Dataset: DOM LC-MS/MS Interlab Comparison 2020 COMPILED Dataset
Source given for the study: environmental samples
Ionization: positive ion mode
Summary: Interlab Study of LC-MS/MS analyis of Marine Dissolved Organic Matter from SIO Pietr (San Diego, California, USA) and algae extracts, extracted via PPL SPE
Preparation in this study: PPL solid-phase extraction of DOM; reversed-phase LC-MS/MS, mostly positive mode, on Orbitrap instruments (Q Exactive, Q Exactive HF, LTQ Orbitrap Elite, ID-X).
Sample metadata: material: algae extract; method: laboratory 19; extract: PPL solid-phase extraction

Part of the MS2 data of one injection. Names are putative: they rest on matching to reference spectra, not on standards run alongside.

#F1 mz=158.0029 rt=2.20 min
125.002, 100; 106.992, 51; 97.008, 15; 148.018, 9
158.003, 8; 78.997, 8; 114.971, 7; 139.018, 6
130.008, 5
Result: No annotation.

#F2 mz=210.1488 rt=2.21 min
210.149, 100 [C12H20NO2+ precursor]; 135.080, 15 [C9H11O+ (loss of C3H9NO)]; 70.065, 13 [C4H8N+]; 202.078, 7
192.138, 6 [C12H18NO+ (loss of H2O)]; 192.102, 4; 187.028, 4; 134.096, 4 [C9H12N+ (loss of C3H8O2)]
164.107, 2 [C10H14NO+ (loss of C2H6O)]; 200.919, 2; 175.112, 2 [C12H15O+ (loss of H2O + NH3)]; 205.039, 2
164.047, 1; 150.091, 1 [C9H12NO+ (loss of C3H8O)]; 133.101, 1 [C10H13+ (loss of C2H7NO2)]; 186.920, 1
178.086, 1; 93.070, 1 [C7H9+]; 193.122, 1 [C12H17O2+ (loss of NH3)]; 151.075, 1 [C9H11O2+ (loss of C3H9N)]
186.965, 1
Result: Ion formula C12H20NO2+; adduct and structure open. Confidence 0.99.

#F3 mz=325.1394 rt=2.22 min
165.055, 100 [C9H9O3+]; 182.081, 79 [C9H12NO3+]; 136.076, 79 [C8H10NO+]; 84.044, 41 [C4H6NO+]
144.066, 26 [C6H10NO3+]; 202.078, 20; 123.044, 17 [C7H7O2+]; 325.139, 16 [C15H21N2O6+ precursor]
308.113, 13 [C15H18NO6+ (loss of NH3)]; 147.044, 12 [C9H7O2+]; 202.086, 10; 119.049, 7 [C8H7O+]
262.107, 6 [C14H16NO4+ (loss of CH5NO2)]; 248.092, 5 [C13H14NO4+ (loss of C2H7NO2)]; 116.071, 5; 123.080, 5
Result: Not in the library, but it fragments like Glutamyltyrosine (NC(CCC(=O)NC(Cc1ccc(O)cc1)C(=O)O)C(=O)O) offset by +14.0157 = +CH2. (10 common, 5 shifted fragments) So [M+H]+ of C15H20N2O6. Reads as one more CH2 (methylated form or homolog). The formula is firmer than the structure.

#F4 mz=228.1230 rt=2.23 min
168.102, 100 [C9H14NO2+ (loss of C2H4O2)]; 228.123, 92 [C11H18NO4+ precursor]; 122.096, 43 [C8H12N+]; 126.055, 19 [C6H8NO2+]
88.039, 18 [C3H6NO2+]; 202.078, 17; 150.091, 15 [C9H12NO+ (loss of C2H6O3)]; 80.049, 14 [C5H6N+]
95.086, 12 [C7H11+]; 210.112, 8 [C11H16NO3+ (loss of H2O)]; 123.080, 7; 182.118, 6 [C10H16NO2+ (loss of CH2O2)]
81.070, 5 [C6H9+]
Result: Ion C11H18NO4+, likely [M+H]+ of C11H17NO4; structure open. Likely class: Carboxylic acids and derivatives. Confidence 0.71.

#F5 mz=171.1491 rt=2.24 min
171.149, 100 [C9H19N2O+ precursor]; 89.071, 40 [C3H9N2O+ (loss of C6H10)]; 46.065, 25 [C2H8N+]; 72.044, 24 [C3H6NO+ (loss of C6H13N)]
111.080, 18 [C7H11O+ (loss of C2H8N2)]; 83.086, 16 [C6H11+ (loss of C3H8N2O)]; 111.044, 10; 55.054, 8 [C4H7+]
125.096, 8; 153.091, 6; 107.086, 6 [C8H11+ (loss of CH8N2O)]; 93.070, 6 [C7H9+ (loss of C2H10N2O)]
69.070, 6 [C5H9+]; 88.953, 6; 153.055, 5; 125.060, 5
43.018, 4 [C2H3O+]; 97.065, 4 [C6H9O+ (loss of C3H10N2)]; 79.054, 4 [C6H7+ (loss of C3H12N2O)]; 73.028, 3
83.049, 3 [C5H7O+ (loss of C4H12N2)]; 57.070, 3 [C4H9+]; 142.982, 3; 97.101, 3 [C7H13+ (loss of C2H6N2O)]
109.065, 3; 95.086, 3 [C7H11+ (loss of C2H8N2O)]; 81.070, 3 [C6H9+ (loss of C3H10N2O)]; 116.966, 2
135.044, 2; 139.039, 2; 143.085, 2; 97.028, 2
95.049, 2; 113.060, 2; 71.049, 2 [C4H7O+]; 57.034, 2 [C3H5O+]
Result: Ion C9H19N2O+, likely [M+H]+ of C9H18N2O; structure open. Confidence 0.94.
Candidates for C9H18N2O [M+H]+, with the chance of each: 3-Cyclohexyl-1,1-dimethylurea, CN(C)C(=O)NC1CCCCC1 0.38; something else 0.62

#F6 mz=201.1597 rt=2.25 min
115.123, 100 [C6H15N2+ (loss of C4H6O2)]; 201.160, 60 [C10H21N2O2+ precursor]; 86.060, 23 [C4H8NO+]; 183.149, 4 [C10H19N2O+ (loss of H2O)]
Result: Ion formula C10H21N2O2+; adduct and structure open. Confidence 1.00.

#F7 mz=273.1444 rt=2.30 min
130.086, 100 [C6H12NO2+]; 70.065, 28 [C4H8N+]; 256.118, 17 [C12H18NO5+ (loss of NH3)]; 84.044, 10 [C4H6NO+]
144.066, 6 [C6H10NO3+]; 273.144, 5 [C12H21N2O5+ precursor]
Result: Ion C12H21N2O5+, likely [M+H]+ of C12H20N2O5; structure open. Likely class: Carboxylic acids and derivatives. Confidence 0.99.
Candidates for C12H20N2O5 [M+H]+, with the chance of each: COC(=O)C(N)CCC(=O)N1CCCC1C(=O)OC (in silico) 0.17; something else 0.83

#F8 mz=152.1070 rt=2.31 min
152.107, 100 [C9H14NO+ precursor]; 124.076, 13 [C7H10NO+ (loss of C2H4)]; 110.060, 4 [C6H8NO+ (loss of C3H6)]; 134.060, 3
123.068, 3; 107.086, 3 [C8H11+ (loss of CH3NO)]; 93.070, 3 [C7H9+ (loss of C2H5NO)]; 111.080, 3 [C7H11O+ (loss of C2H3N)]
107.049, 3 [C7H7O+ (loss of C2H7N)]; 141.979, 2; 135.081, 2 [C9H11O+ (loss of NH3)]; 111.968, 2
118.963, 2; 109.065, 2 [C7H9O+ (loss of C2H5N)]; 107.960, 2; 79.054, 2 [C6H7+ (loss of C3H7NO)]
83.060, 2; 135.044, 2; 81.070, 2 [C6H9+ (loss of C3H5NO)]; 134.096, 2 [C9H12N+ (loss of H2O)]
124.112, 1 [C8H14N+ (loss of CO)]; 125.060, 1; 95.049, 1 [C6H7O+ (loss of C3H7N)]; 83.049, 1 [C5H7O+ (loss of C4H7N)]
125.096, 1; 111.044, 1; 96.081, 1 [C6H10N+ (loss of C3H4O)]; 82.065, 1 [C5H8N+ (loss of C4H6O)]
43.018, 1 [C2H3O+]; 106.065, 1 [C7H8N+ (loss of C2H6O)]; 129.979, 1; 110.096, 1 [C7H12N+ (loss of C2H2O)]
110.104, 1; 110.068, 1; 96.089, 1; 67.054, 1 [C5H7+ (loss of C4H7NO)]
Result: Ion formula C9H14NO+; adduct and structure open. Confidence 0.93.

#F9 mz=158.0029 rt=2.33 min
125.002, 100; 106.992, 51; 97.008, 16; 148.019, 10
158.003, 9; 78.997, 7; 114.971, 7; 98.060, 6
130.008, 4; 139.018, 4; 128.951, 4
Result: Unknown.

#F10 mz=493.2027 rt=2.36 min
138.055, 100 [C7H8NO2+]; 204.087, 64 [C8H14NO5+]; 186.076, 44 [C8H12NO4+]; 168.066, 41 [C8H10NO3+]
126.055, 26 [C6H8NO2+]; 144.065, 23 [C6H10NO3+]; 202.078, 12; 98.060, 5 [C5H8NO+]
290.123, 4 [C12H20NO7+]
Result: Ion C20H33N2O12+, likely [M+H]+ of C20H32N2O12; structure open. Likely class: Organooxygen compounds. Confidence 0.93.

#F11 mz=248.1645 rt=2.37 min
248.165, 100 [C15H22NO2+ precursor]; 212.143, 16 [C15H18N+ (loss of 2 H2O)]; 230.154, 12 [C15H20NO+ (loss of H2O)]; 186.128, 10 [C13H16N+ (loss of C2H6O2)]
202.078, 7; 172.112, 4 [C12H14N+ (loss of C3H8O2)]; 149.107, 3; 174.091, 3 [C11H12NO+ (loss of C4H10O)]
100.076, 1 [C5H10NO+]; 134.096, 1 [C9H12N+]; 188.107, 1 [C12H14NO+ (loss of C3H8O)]; 224.899, 1
231.113, 1; 197.120, 1; 94.065, 1 [C6H8N+]; 135.104, 1
224.927, 1; 146.096, 1 [C10H12N+]; 230.118, 1
Result: Ion C15H22NO2+, likely [M+H]+ of C15H21NO2; structure open. Confidence 0.85.

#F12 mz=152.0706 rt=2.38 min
152.071, 100 [C8H10NO2+ precursor]; 134.060, 11 [C8H8NO+ (loss of H2O)]; 124.076, 3 [C7H10NO+ (loss of CO)]; 110.060, 3 [C6H8NO+ (loss of C2H2O)]
118.046, 2; 125.071, 2; 109.041, 1; 118.963, 1
141.979, 1; 84.044, 1 [C4H6NO+ (loss of C4H4O)]; 111.968, 1; 107.960, 1
111.080, 1; 134.096, 1; 124.112, 1; 43.018, 1 [C2H3O+]
129.020, 1; 93.070, 1 [C7H9+ (loss of CHNO2)]; 70.065, 1 [C4H8N+ (loss of C4H2O2)]; 137.083, 1
81.070, 1 [C6H9+ (loss of C2HNO2)]; 124.084, 1; 107.085, 1
Result: Ion C8H10NO2+, likely [M+H]+ of C8H9NO2; structure open. Confidence 0.96.
Candidates, with the chance of each: 5-acetyl-1,3-dihydroazepin-2-one, CC(=O)C1=CCC(=O)NC=C1 as [M+H]+ 0.09; pyridoxine, Cc1ncc(CO)c(CO)c1O as [M+H-H2O]+ 0.07; 2-hydroxy-1,2,6,7-tetrahydrocyclopenta[b]pyridin-5-one, O=C1CCC2=C1C=CC(O)N2 as [M+H]+ 0.05; something else 0.79

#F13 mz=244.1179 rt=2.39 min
198.112, 100 [C10H16NO3+ (loss of CH2O2)]; 244.118, 81 [C11H18NO5+ precursor]; 130.050, 44 [C5H8NO3+]; 202.078, 26
69.070, 25 [C5H9+]; 86.096, 14 [C5H12N+]; 142.050, 6 [C6H8NO3+]; 115.075, 5 [C6H11O2+]
73.065, 4 [C4H9O+]
Result: Ion formula C11H18NO5+; adduct and structure open. Likely class: Carboxylic acids and derivatives. Confidence 1.00.

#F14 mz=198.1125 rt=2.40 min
170.118, 100 [C9H16NO2+ (loss of CO)]; 198.112, 51 [C10H16NO3+ precursor]; 84.044, 50 [C4H6NO+]; 152.107, 40 [C9H14NO+ (loss of CH2O2)]
114.055, 32 [C5H8NO2+ (loss of C5H8O)]; 130.050, 28 [C5H8NO3+ (loss of C5H8)]; 69.070, 26 [C5H9+]; 86.096, 21 [C5H12N+]
96.044, 13 [C5H6NO+]; 102.055, 10 [C4H8NO2+ (loss of C6H8O)]; 85.028, 9 [C4H5O2+]; 142.050, 8 [C6H8NO3+ (loss of C4H8)]
124.112, 6 [C8H14N+ (loss of C2H2O3)]; 180.138, 4
Result: Ion formula C10H16NO3+; adduct and structure open. Likely class: Carboxylic acids and derivatives. Confidence 1.00.

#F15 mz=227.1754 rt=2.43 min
227.175, 100 [C12H23N2O2+ precursor]; 123.080, 70; 121.101, 39; 209.165, 39 [C12H21N2O+ (loss of H2O)]
169.086, 30; 109.065, 28 [C7H9O+]; 149.096, 24 [C10H13O+ (loss of C2H10N2O)]; 202.078, 21
100.112, 19 [C6H14N+]; 135.080, 19 [C9H11O+ (loss of C3H12N2O)]; 191.107, 18; 93.070, 15 [C7H9+]
137.107, 15; 107.085, 14 [C8H11+]; 95.085, 14 [C7H11+]; 167.070, 13
69.070, 13 [C5H9+]; 163.112, 13 [C11H15O+ (loss of CH8N2O)]; 113.060, 13 [C6H9O2+]; 167.107, 12 [C10H15O2+ (loss of C2H8N2)]
111.044, 12 [C6H7O2+]; 209.128, 12; 121.065, 11 [C8H9O+]; 196.133, 11 [C11H18NO2+ (loss of CH5N)]
83.085, 11 [C6H11+]; 209.117, 11; 139.112, 11 [C9H15O+ (loss of C3H8N2O)]; 97.065, 10 [C6H9O+]
109.101, 10 [C8H13+]; 136.904, 9; 135.117, 8 [C10H15+ (loss of C2H8N2O2)]; 114.091, 8 [C6H12NO+]
145.101, 8 [C11H13+ (loss of CH10N2O2)]; 96.081, 8 [C6H10N+]; 81.070, 7 [C6H9+]; 111.080, 7 [C7H11O+]
Result: Ion formula C12H23N2O2+; adduct and structure open. Confidence 0.93.

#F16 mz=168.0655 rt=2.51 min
138.055, 100 [C7H8NO2+ (loss of CH2O)]; 139.982, 86; 116.966, 62; 168.066, 52 [C8H10NO3+ precursor]
144.961, 37; 126.055, 30 [C6H8NO2+ (loss of C2H2O)]; 96.044, 29 [C5H6NO+ (loss of C3H4O2)]; 150.055, 19 [C8H8NO2+ (loss of H2O)]
84.960, 18; 98.060, 16 [C5H8NO+ (loss of C3H2O2)]; 109.065, 13 [C7H9O+ (loss of CHNO2)]; 95.049, 10 [C6H7O+ (loss of C2H3NO2)]
124.076, 10 [C7H10NO+ (loss of CO2)]; 123.080, 8; 140.071, 7 [C7H10NO2+ (loss of CO)]; 151.112, 7
157.993, 7; 69.070, 7 [C5H9+ (loss of C3HNO3)]; 81.070, 6 [C6H9+ (loss of C2HNO3)]; 70.065, 6 [C4H8N+ (loss of C4H2O3)]
156.997, 5; 126.951, 5; 150.091, 5; 109.101, 5
80.945, 4
Result: Ion formula C8H10NO3+; adduct and structure open. Confidence 0.99.

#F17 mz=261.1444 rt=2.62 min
132.102, 100 [C6H14NO2+]; 86.096, 77 [C5H12N+]; 72.081, 51; 202.078, 37
84.044, 34 [C4H6NO+]; 261.144, 26 [C11H21N2O5+ precursor]; 244.118, 24 [C11H18NO5+ (loss of NH3)]; 130.050, 19 [C5H8NO3+]
198.112, 18 [C10H16NO3+ (loss of CH5NO2)]; 95.049, 7; 149.107, 6; 170.117, 6 [C9H16NO2+ (loss of C2H5NO3)]
114.091, 5; 184.097, 5; 243.113, 4
Result: [M+H]+ of C11H20N2O5. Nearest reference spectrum gamma-Glutamylleucine, CC(C)CC(N=C(O)CCC(N)C(=O)O)C(=O)O; the fit is partial, so an isomer is as likely. Compound class: Organic acids and derivatives > Carboxylic acids and derivatives.

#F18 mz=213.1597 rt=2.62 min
73.076, 100 [C3H9N2+]; 213.160, 90 [C11H21N2O2+ precursor]; 141.091, 19 [C8H13O2+ (loss of C3H8N2)]; 123.080, 17
195.149, 13 [C11H19N2O+ (loss of H2O)]; 95.086, 9 [C7H11+]; 165.139, 7 [C10H17N2+ (loss of CH4O2)]; 202.078, 5
151.123, 5 [C9H15N2+ (loss of C2H6O2)]; 107.085, 5 [C8H11+]; 177.091, 4
Result: Ion formula C11H21N2O2+; adduct and structure open. Confidence 0.99.
